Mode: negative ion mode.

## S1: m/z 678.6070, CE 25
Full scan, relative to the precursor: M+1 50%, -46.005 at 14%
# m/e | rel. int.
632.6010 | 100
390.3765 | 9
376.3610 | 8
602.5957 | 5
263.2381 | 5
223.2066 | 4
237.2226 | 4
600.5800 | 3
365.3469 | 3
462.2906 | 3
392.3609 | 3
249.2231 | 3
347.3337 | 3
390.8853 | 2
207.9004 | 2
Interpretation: The ion is C42H80NO5-. Class: Sphingolipids. (p = 1.00). Retention 13.6 min.
Annotated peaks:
223.2066 C15H27O-
263.2381 C18H31O-
390.3765 C26H48NO-
632.6010 C41H78NO3- (CH2O2 lost)

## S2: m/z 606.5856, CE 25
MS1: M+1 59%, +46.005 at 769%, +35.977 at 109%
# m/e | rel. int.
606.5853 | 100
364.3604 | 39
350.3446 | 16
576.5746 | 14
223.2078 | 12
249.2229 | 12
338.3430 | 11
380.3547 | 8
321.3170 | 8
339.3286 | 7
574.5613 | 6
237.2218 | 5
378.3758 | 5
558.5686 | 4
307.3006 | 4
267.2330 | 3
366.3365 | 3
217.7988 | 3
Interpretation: The ion is C39H76NO3-. Class: Sphingolipids. (p = 1.00). Retention 13.6 min.
Annotated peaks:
223.2078 C15H27O-
249.2229 C17H29O-
267.2330 C17H31O2-
307.3006 C21H39O-
321.3170 C22H41O-
338.3430 C22H44NO-
339.3286 C22H43O2-
350.3446 C23H44NO-
364.3604 C24H46NO-
378.3758 C25H48NO-
380.3547 C24H46NO2-
576.5746 C38H74NO2- (CH2O lost)
606.5853 precursor

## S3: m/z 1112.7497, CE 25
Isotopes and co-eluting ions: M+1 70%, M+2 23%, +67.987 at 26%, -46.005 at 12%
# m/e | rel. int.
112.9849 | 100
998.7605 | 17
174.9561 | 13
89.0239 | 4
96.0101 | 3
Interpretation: The ion is C58H105F3NO15-. This ion alone may not settle the call. (p = 0.93). Retention 13.7 min.
Annotated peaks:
112.9849 C2F3O2-

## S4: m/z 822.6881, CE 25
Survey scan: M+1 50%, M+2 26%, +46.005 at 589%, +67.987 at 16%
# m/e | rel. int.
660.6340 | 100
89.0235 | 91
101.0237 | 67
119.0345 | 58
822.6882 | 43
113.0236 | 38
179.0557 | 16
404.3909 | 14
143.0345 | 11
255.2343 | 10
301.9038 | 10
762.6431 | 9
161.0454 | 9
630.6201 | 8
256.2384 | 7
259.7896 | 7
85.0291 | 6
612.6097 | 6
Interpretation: [M-H]- of HexCer 43:2;O2, C49H93NO8. (p = 0.98). Retention 13.6 min.
Annotated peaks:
85.0291 C4H5O2-
119.0345 C4H7O4-
143.0345 C6H7O4-
161.0454 C6H9O5-
179.0557 C6H11O6-
255.2343 C16H31O2-
404.3909 C27H50NO-
612.6097 C42H78NO-
630.6201 C42H80NO2-
660.6340 C43H82NO3-
822.6882 precursor

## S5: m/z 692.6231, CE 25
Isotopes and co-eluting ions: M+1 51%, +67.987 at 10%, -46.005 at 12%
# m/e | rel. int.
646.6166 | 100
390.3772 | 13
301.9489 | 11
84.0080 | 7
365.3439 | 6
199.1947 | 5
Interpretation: The ion is C43H82NO5-. (p = 1.00). Retention 13.7 min.
Annotated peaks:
365.3439 C24H45O2-
646.6166 C42H80NO3- (CH2O2 lost)

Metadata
Sample origin: Homo sapiens
Acquired on: ABI Sciex 6600 TripleTOF
Sample: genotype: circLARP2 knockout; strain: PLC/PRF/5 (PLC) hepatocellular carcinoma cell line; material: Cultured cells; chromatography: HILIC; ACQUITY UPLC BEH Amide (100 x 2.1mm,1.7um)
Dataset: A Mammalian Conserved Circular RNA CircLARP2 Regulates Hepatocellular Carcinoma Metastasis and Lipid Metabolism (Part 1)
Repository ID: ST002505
